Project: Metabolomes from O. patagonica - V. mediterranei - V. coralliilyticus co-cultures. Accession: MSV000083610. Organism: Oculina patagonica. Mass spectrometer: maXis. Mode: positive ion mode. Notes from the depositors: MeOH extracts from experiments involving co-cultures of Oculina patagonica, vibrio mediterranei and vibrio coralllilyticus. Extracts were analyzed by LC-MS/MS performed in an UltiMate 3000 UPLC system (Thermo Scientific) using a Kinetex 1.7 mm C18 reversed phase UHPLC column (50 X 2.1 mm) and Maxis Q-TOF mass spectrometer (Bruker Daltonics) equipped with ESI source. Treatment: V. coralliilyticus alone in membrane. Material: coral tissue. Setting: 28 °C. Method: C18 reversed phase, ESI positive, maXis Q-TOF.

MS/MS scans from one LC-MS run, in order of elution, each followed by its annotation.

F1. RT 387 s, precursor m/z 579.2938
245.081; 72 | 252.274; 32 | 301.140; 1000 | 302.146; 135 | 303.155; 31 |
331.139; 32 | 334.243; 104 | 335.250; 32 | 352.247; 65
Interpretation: Composition C32H44NaO8+; not identified further. Confidence 0.91.
Annotated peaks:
245.081 = C14H13O4+
301.140 = C16H22NaO4+

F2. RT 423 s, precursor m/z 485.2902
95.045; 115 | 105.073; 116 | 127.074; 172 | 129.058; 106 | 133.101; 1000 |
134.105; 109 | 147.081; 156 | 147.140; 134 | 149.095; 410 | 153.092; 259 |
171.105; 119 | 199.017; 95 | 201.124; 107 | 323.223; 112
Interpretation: C29H40O6, seen as [M+H]+; assigned to CCCc1ccc(C2OC(C(O)CO)C3OC(c4ccc(CCC)cc4)OC(CCC)C3O2)cc1. Confidence 0.90.
Candidates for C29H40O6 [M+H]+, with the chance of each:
CCCc1ccc(C2OC(C(O)CO)C3OC(c4ccc(CCC)cc4)OC(CCC)C3O2)cc1: 0.90
none of these: 0.10
Annotated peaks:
133.101 = C10H13+
147.081 = C10H11O+
149.095 = C10H13O+
153.092 = C9H13O2+
323.223 = C19H31O4+ loss of C10H10O2

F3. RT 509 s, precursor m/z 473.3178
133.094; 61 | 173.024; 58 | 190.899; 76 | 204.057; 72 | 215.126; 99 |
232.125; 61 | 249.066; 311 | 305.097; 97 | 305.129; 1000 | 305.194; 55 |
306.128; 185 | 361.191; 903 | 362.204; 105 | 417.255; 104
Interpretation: C29H46O3P+; most likely C29H45O3P as [M+H]+. No structure assigned. Class: Benzene and substituted derivatives. Confidence 0.90.
Candidates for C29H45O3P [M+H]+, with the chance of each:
CC(C)(C)c1ccc(OP(C)(=O)Oc2ccc(C(C)(C)C)cc2C(C)(C)C)c(C(C)(C)C)c1: 0.25
bis(2,4-ditert-butylphenyl) methyl phosphite, COP(Oc1ccc(C(C)(C)C)cc1C(C)(C)C)Oc1ccc(C(C)(C)C)cc1C(C)(C)C: 0.14
Cc1cc(C(C)(C)C)c(OP(O)Oc2ccc(C(C)(C)C)cc2C(C)(C)C)c(C(C)(C)C)c1: 0.11
none of these: 0.50
Annotated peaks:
249.066 = C13H14O3P+
305.129 = C17H22O3P+ loss of C12H24
361.191 = C21H30O3P+ loss of C8H16
417.255 = C25H38O3P+ loss of C4H8

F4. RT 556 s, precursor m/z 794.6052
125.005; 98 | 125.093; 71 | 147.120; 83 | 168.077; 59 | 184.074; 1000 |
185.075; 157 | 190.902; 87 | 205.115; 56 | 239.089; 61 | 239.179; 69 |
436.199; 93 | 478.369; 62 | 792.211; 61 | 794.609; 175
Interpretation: Lipid: PC O-38:5 (C46H84NO7P, [M+H]+).
Annotated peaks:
184.074 = C5H15NO4P+
478.369 = C25H53NO5P+
794.609 = C46H85NO7P+ precursor
